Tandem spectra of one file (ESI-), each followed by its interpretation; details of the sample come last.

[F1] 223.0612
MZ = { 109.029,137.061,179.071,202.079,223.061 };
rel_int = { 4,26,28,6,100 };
annotation = ["C6H5O2- (loss of C5H6O3)","C8H9O2- (loss of C3H2O3)","C10H11O3- (loss of CO2)","","C11H11O5- precursor"]
-> Ion C11H11O5-, likely [M-H]- of C11H12O5; structure open.

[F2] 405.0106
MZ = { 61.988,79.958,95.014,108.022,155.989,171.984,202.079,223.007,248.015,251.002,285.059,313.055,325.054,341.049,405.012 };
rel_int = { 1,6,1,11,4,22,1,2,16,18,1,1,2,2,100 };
annotation = ["","","","C6H4O2-•","C6H4O3S-•","C6H4O4S-•","","C10H7O4S- (loss of C8H6O3S)","C12H8O4S-•","C11H7O5S- (loss of C7H6O2S)","C16H13O3S- (loss of C2O4S)","C17H13O4S- (loss of CO3S)","C18H13O4S- (loss of SO3)","C18H13O5S- (loss of O2S)","C18H13O7S2- precursor"]
-> Ion C18H13O7S2-, likely [M-H]- of C18H14O7S2; structure open. Class: Benzene and substituted derivatives.
Structure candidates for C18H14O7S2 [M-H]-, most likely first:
- 2,4-bis[(4-hydroxyphenyl)sulfonyl]phenol, O=S(=O)(c1ccc(O)cc1)c1ccc(O)c(S(=O)(=O)c2ccc(O)cc2)c1, p=18%
- O=S(=O)(O)c1ccc(Oc2ccc(S(=O)(=O)c3ccc(O)cc3)cc2)cc1 (in silico), p=14%
- O=S(=O)(Oc1ccc(S(=O)(=O)c2ccc(O)cc2)cc1)c1ccc(O)cc1, p=7%
- not listed, p=61%

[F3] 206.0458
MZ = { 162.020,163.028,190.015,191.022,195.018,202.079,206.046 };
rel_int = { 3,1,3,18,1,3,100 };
annotation = ["","","","C9H5NO4-•","","","C10H8NO4- precursor"]
-> Ion C10H8NO4-, likely [M-H]- of C10H9NO4; structure open.
Structure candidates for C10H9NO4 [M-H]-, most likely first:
- Deprenylzinnimide, COc1c(C)c(O)cc2c1C(=O)NC2=O, p=15%
- 4,5-dimethoxyisoindole-1,3-dione, COc1ccc2c(c1OC)C(=O)NC2=O, p=6%
- not listed, p=79%

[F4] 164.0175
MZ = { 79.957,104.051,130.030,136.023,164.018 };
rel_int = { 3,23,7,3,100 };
annotation = ["","C7H6N- (loss of COS)","","C7H6NS- (loss of CO)","C8H6NOS- precursor"]
-> Ion C8H6NOS-, likely [M-H]- of C8H7NOS; structure open.

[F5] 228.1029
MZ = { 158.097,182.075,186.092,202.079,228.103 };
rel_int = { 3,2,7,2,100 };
annotation = ["C11H12N- (loss of C3H2O2)","","C12H12NO- (loss of C2H2O)","","C14H14NO2- precursor"]
-> Ion C14H14NO2-, likely [M-H]- of C14H15NO2; structure open.

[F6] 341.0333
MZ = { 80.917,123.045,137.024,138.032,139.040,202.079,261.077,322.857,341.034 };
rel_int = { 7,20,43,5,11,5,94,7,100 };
annotation = ["","C7H7O2-","C7H5O3-","","C7H7O3-","","C14H13O5- (loss of SO3)","","C14H13O8S- precursor"]
-> Ion C14H13O8S-, likely [M-H]- of C14H14O8S; structure open. Class: Benzene and substituted derivatives.
Structure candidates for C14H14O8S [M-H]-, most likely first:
- Cc1cc(O)c(O)c(Oc2c(O)cc(C)cc2OS(=O)(=O)O)c1 (in silico), p=5%
- Cc1cc(O)c(O)c(Oc2cc(C)cc(OS(=O)(=O)O)c2O)c1 (in silico), p=3%
- Cc1cc(O)c(O)c(Oc2cc(C)cc(O)c2OS(=O)(=O)O)c1 (in silico), p=3%
- not listed, p=89%

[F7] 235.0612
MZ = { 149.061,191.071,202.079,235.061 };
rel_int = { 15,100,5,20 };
annotation = ["C9H9O2- (loss of C3H2O3)","C11H11O3- (loss of CO2)","","C12H11O5- precursor"]
-> Ion C12H11O5-, likely [M-H]- of C12H12O5; structure open.

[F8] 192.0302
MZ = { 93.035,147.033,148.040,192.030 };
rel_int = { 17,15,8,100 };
annotation = ["C6H5O- (loss of C3HNO3)","C8H5NO2-•","C8H6NO2- (loss of CO2)","C9H6NO4- precursor"]
-> Ion C9H6NO4-, likely [M-H]- of C9H7NO4; structure open.
Structure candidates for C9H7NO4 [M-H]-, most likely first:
- 5,6-Dihydroxy-1H-indole-2-carboxylic acid, O=C(O)c1cc2cc(O)c(O)cc2[nH]1, p=34%
- N#CC12CC3(C=CC(=O)O)OC3C1O2, p=18%
- [C-]#[N+]C1=CC2OC2(C=CC(=O)O)C1O (in silico), p=3%
- not listed, p=45%

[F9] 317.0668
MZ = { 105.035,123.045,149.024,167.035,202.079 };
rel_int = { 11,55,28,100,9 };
annotation = ["C7H5O-","C7H7O2- (loss of C9H6O5)","C8H5O3- (loss of C8H8O4)","C8H7O4- (loss of C8H6O3)",""]
-> The ion is C16H13O7-. Class: Depsides and depsidones.

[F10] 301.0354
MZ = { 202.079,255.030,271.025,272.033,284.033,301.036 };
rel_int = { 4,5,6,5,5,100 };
annotation = ["","","","C14H8O6-•","C15H8O6-•","C15H9O7- precursor"]
-> The ion is C15H9O7-. Class: Anthracenes.

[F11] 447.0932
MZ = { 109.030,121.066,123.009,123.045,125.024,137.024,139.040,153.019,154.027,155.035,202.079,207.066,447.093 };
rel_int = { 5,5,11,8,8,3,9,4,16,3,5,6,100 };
annotation = ["C6H5O2-","C8H9O-","","C7H7O2-","C6H5O3-","C7H5O3-","C7H7O3-","C7H5O4-","C7H6O4-•","C7H7O4-","","C11H11O4-","C21H19O11- precursor"]
-> Ion C21H19O11-, likely [M-H]- of C21H20O11; structure open.

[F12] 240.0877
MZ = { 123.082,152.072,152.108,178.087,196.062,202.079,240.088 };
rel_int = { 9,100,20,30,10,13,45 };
annotation = ["C8H11O- (loss of C3H3NO4)","C8H10NO2- (loss of C3H4O3)","C9H14NO- (loss of C2O4)","C10H12NO2- (loss of CH2O3)","C9H10NO4- (loss of C2H4O)","","C11H14NO5- precursor"]
-> Ion C11H14NO5-, likely [M-H]- of C11H15NO5; structure open.
Structure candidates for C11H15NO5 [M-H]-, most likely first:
- C=C1C(C(=O)O)=NC(C(C(=O)O)C(C)O)C1C, p=7%
- CC(O)C1C(=O)N2C(C(=O)O)=C(CO)C(C)C12, p=7%
- not listed, p=86%
